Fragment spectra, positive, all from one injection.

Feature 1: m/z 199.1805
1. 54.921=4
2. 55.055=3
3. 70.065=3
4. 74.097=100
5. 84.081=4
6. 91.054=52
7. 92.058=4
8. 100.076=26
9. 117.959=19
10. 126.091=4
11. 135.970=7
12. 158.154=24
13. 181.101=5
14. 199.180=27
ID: Ion C11H23N2O+, likely [M+H]+ of C11H22N2O; structure open. RT 8.6 min.
Peaks:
m/z 74.097 C4H12N+
m/z 91.054 C7H7+
m/z 100.076 C5H10NO+
m/z 158.154 C9H20NO+
m/z 199.180 C11H23N2O+ precursor
Ranked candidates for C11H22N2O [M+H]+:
3-cyclohexyl-1,1-diethylurea, CCN(CC)C(=O)NC1CCCCC1 (0.38)
none of these (0.62)

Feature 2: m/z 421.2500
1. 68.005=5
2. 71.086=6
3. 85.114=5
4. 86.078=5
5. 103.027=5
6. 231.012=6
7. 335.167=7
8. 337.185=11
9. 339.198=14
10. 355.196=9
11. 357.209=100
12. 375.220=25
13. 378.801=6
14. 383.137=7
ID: No confident match or formula. RT 8.9 min.

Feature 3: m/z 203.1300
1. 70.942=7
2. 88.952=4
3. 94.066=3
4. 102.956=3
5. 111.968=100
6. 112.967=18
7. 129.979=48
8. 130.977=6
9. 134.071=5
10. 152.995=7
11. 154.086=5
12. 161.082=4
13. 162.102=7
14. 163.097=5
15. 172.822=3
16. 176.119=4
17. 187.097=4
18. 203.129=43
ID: No annotation. RT 9.0 min.

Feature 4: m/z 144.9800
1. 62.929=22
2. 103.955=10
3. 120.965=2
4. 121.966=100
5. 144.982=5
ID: No confident match or formula. RT 9.0 min.

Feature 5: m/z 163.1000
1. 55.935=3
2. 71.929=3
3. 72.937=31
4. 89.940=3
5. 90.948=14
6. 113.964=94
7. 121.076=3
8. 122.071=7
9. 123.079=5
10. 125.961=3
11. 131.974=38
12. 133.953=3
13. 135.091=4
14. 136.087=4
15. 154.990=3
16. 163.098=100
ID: No annotation. RT 9.0 min.

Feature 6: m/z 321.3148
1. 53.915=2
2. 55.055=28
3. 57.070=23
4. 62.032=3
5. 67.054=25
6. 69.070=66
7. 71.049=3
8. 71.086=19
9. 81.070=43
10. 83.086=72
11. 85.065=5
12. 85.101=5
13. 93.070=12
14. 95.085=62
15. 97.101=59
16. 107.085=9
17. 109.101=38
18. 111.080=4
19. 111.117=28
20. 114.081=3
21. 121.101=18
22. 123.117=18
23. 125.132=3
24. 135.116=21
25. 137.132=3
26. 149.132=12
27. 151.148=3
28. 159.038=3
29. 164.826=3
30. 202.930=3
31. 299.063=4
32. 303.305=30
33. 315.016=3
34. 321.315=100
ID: Ion formula C22H41O+; adduct and structure open. RT 9.1 min.
Peaks:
m/z 55.055 C4H7+
m/z 57.070 C4H9+
m/z 67.054 C5H7+
m/z 69.070 C5H9+
m/z 71.049 C4H7O+
m/z 71.086 C5H11+
m/z 81.070 C6H9+
m/z 83.086 C6H11+
m/z 85.065 C5H9O+
m/z 85.101 C6H13+
m/z 93.070 C7H9+
m/z 95.085 C7H11+
m/z 97.101 C7H13+
m/z 107.085 C8H11+
m/z 109.101 C8H13+
m/z 111.080 C7H11O+
m/z 111.117 C8H15+
m/z 121.101 C9H13+
m/z 123.117 C9H15+
m/z 125.132 C9H17+
m/z 135.116 C10H15+
m/z 149.132 C11H17+
m/z 151.148 C11H19+
m/z 303.305 C22H39+
m/z 321.315 C22H41O+ precursor

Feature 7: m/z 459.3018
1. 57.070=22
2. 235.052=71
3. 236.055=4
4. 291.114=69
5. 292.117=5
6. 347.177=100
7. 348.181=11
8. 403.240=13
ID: Ion C28H44O3P+, likely [M+H]+ of C28H43O3P; structure open. RT 9.1 min.
Peaks:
m/z 57.070 C4H9+
m/z 235.052 C12H12O3P+
m/z 291.114 C16H20O3P+
m/z 347.177 C20H28O3P+
m/z 403.240 C24H36O3P+
Ranked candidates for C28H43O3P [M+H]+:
bis(2,4-ditert-butylphenyl) hydrogen phosphite, CC(C)(C)c1ccc(OP(O)Oc2ccc(C(C)(C)C)cc2C(C)(C)C)c(C(C)(C)C)c1 (0.49)
bis(3,5-ditert-butylphenyl) hydrogen phosphite, CC(C)(C)c1cc(OP(O)Oc2cc(C(C)(C)C)cc(C(C)(C)C)c2)cc(C(C)(C)C)c1 (0.03)
bis(3,4-ditert-butylphenyl) hydrogen phosphite, CC(C)(C)c1ccc(OP(O)Oc2ccc(C(C)(C)C)c(C(C)(C)C)c2)cc1C(C)(C)C (0.03)
none of these (0.45)

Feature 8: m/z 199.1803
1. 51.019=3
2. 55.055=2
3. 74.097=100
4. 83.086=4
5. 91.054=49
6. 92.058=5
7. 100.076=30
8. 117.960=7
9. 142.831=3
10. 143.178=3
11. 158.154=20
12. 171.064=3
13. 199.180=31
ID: Ion C11H23N2O+, likely [M+H]+ of C11H22N2O; structure open. RT 9.1 min.
Peaks:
m/z 74.097 C4H12N+
m/z 91.054 C7H7+
m/z 100.076 C5H10NO+
m/z 158.154 C9H20NO+
m/z 199.180 C11H23N2O+ precursor
Ranked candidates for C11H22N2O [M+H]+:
3-cyclohexyl-1,1-diethylurea, CCN(CC)C(=O)NC1CCCCC1 (0.38)
none of these (0.62)

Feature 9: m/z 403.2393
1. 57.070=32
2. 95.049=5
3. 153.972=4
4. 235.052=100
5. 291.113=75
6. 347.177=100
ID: Ion C24H36O3P+, likely [M+H]+ of C24H35O3P; structure open. RT 9.2 min.
Peaks:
m/z 57.070 C4H9+
m/z 235.052 C12H12O3P+
m/z 291.113 C16H20O3P+
m/z 347.177 C20H28O3P+
Ranked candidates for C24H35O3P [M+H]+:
CC(C)(C)c1ccc(OP(O)Oc2ccc(C(C)(C)C)cc2C(C)(C)C)cc1 (0.12)
CC(C)(C)c1ccc(OP(O)Oc2ccccc2C(C)(C)C)c(C(C)(C)C)c1 (0.09)
CCCCOP(Oc1ccc(C(C)(C)C)cc1)Oc1ccc(C(C)(C)C)cc1 (in silico) (0.04)
none of these (0.75)

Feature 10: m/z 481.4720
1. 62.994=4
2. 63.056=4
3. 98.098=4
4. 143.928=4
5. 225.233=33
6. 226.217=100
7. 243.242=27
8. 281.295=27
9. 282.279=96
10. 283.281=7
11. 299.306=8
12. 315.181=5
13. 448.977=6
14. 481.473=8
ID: Ion C30H61N2O2+, likely [M+H]+ of C30H60N2O2; structure open. RT 9.8 min.
Peaks:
m/z 225.233 C14H29N2+
m/z 226.217 C14H28NO+
m/z 243.242 C14H31N2O+
m/z 281.295 C18H37N2+
m/z 282.279 C18H36NO+
m/z 299.306 C18H39N2O+
m/z 481.473 C30H61N2O2+ precursor
Ranked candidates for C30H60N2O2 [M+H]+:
CCCCCCCCCCCCCCCC(=O)NCCNC(=O)CCCCCCCCCCC (in silico) (0.18)
none of these (0.82)

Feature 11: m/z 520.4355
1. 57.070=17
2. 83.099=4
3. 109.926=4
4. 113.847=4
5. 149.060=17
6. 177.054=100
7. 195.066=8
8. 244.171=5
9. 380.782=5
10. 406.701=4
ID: Ion C32H58NO4+, likely [M+NH4]+ of C32H54O4; structure open. RT 10.1 min.
Peaks:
m/z 57.070 C4H9+
m/z 149.060 C9H9O2+
m/z 177.054 C10H9O3+
m/z 195.066 C10H11O4+

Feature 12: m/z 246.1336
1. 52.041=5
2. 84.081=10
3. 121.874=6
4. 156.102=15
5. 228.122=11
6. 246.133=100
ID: Ion C11H20NO5+, likely [M+H]+ of C11H19NO5; structure open. RT 10.2 min.
Peaks:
m/z 84.081 C5H10N+
m/z 156.102 C8H14NO2+
m/z 228.122 C11H18NO4+
m/z 246.133 C11H20NO5+ precursor
Ranked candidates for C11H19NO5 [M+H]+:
[6-(1,3-dioxolan-2-yl)piperidin-2-yl] ethyl carbonate, CCOC(=O)OC1CCCC(C2OCCO2)N1 (0.09)
CC(=O)NC1C(C(C)C)OC2(CO)OC1C2O (0.06)
CCOC(=O)OC(C)OC(=O)C1CCCN1C (0.04)
none of these (0.81)

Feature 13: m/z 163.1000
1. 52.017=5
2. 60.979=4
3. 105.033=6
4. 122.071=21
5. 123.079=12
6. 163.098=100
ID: No confident match or formula. RT 11.2 min.

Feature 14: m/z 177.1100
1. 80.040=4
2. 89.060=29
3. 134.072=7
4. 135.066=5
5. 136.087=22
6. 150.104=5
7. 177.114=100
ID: No confident match or formula. RT 11.7 min.

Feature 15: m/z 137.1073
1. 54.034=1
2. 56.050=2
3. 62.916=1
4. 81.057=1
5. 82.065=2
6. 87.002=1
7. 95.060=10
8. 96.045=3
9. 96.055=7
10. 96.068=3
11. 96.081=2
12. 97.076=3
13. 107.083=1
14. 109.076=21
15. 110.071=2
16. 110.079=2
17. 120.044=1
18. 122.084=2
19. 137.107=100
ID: Ion formula C8H13N2+; adduct and structure open. RT 11.7 min.
Peaks:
m/z 54.034 C3H4N+
m/z 56.050 C3H6N+
m/z 82.065 C5H8N+
m/z 95.060 C5H7N2+
m/z 96.081 C6H10N+
m/z 97.076 C5H9N2+
m/z 109.076 C6H9N2+
m/z 137.107 C8H13N2+ precursor

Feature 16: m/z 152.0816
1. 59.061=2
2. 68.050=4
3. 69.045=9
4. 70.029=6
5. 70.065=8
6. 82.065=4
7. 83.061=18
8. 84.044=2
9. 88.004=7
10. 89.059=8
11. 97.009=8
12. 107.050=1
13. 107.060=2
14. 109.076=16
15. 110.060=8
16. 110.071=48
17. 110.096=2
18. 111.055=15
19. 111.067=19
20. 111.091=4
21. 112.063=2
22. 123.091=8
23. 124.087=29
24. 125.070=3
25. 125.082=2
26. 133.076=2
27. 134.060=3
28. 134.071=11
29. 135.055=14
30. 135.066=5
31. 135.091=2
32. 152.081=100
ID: Ion formula C7H10N3O+; adduct and structure open. RT 11.7 min.
Peaks:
m/z 68.050 C4H6N+
m/z 69.045 C3H5N2+
m/z 70.029 C3H4NO+
m/z 70.065 C4H8N+
m/z 82.065 C5H8N+
m/z 83.061 C4H7N2+
m/z 84.044 C4H6NO+
m/z 109.076 C6H9N2+
m/z 110.060 C6H8NO+
m/z 110.071 C5H8N3+
m/z 111.055 C5H7N2O+
m/z 124.087 C6H10N3+
m/z 125.070 C6H9N2O+
m/z 134.071 C7H8N3+
m/z 135.055 C7H7N2O+
m/z 152.081 C7H10N3O+ precursor

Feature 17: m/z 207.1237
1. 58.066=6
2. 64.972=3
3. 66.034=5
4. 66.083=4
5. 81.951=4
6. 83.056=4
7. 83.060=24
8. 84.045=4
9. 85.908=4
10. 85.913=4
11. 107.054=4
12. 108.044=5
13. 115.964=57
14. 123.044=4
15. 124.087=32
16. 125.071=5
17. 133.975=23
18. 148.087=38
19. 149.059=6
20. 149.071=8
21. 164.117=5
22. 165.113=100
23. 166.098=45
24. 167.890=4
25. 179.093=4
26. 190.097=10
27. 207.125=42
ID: Ion formula C10H15N4O+; adduct and structure open. RT 11.7 min.
Peaks:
m/z 58.066 C3H8N+
m/z 66.034 C4H4N+
m/z 83.060 C4H7N2+
m/z 84.045 C4H6NO+
m/z 108.044 C6H6NO+
m/z 124.087 C6H10N3+
m/z 125.071 C6H9N2O+
m/z 148.087 C8H10N3+
m/z 149.071 C8H9N2O+
m/z 164.117 C9H14N3+
m/z 165.113 C8H13N4+
m/z 166.098 C8H12N3O+
m/z 190.097 C10H12N3O+
m/z 207.125 C10H15N4O+ precursor

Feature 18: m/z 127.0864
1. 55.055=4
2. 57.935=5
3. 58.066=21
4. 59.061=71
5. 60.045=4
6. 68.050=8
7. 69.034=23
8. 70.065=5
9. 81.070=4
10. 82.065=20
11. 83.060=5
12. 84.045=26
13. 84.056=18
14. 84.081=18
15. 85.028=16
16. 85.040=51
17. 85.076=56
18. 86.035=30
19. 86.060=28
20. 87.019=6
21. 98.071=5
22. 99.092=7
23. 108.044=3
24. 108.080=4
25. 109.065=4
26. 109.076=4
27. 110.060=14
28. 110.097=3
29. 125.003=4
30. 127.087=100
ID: Ion formula C6H11N2O+; adduct and structure open. RT 11.7 min.
Peaks:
m/z 55.055 C4H7+
m/z 58.066 C3H8N+
m/z 59.061 C2H7N2+
m/z 60.045 C2H6NO+
m/z 68.050 C4H6N+
m/z 69.034 C4H5O+
m/z 70.065 C4H8N+
m/z 82.065 C5H8N+
m/z 83.060 C4H7N2+
m/z 84.045 C4H6NO+
m/z 84.081 C5H10N+
m/z 85.040 C3H5N2O+
m/z 85.076 C4H9N2+
m/z 86.060 C4H8NO+
m/z 99.092 C5H11N2+
m/z 109.076 C6H9N2+
m/z 110.060 C6H8NO+
m/z 127.087 C6H11N2O+ precursor

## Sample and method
Source given for the study: C57BL/6N
Mass spectrometer: Q Exactive
Preparation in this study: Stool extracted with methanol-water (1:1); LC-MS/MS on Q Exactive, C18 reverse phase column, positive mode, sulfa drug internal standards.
Sample: material: control food; method: C18 reverse phase, positive mode, Q Exactive; latitude and longitude as deposited: 42.06 N, 87.67 W; time: post stress; extract: methanol-water (1:1)
Data set: ONR Primary - Stool
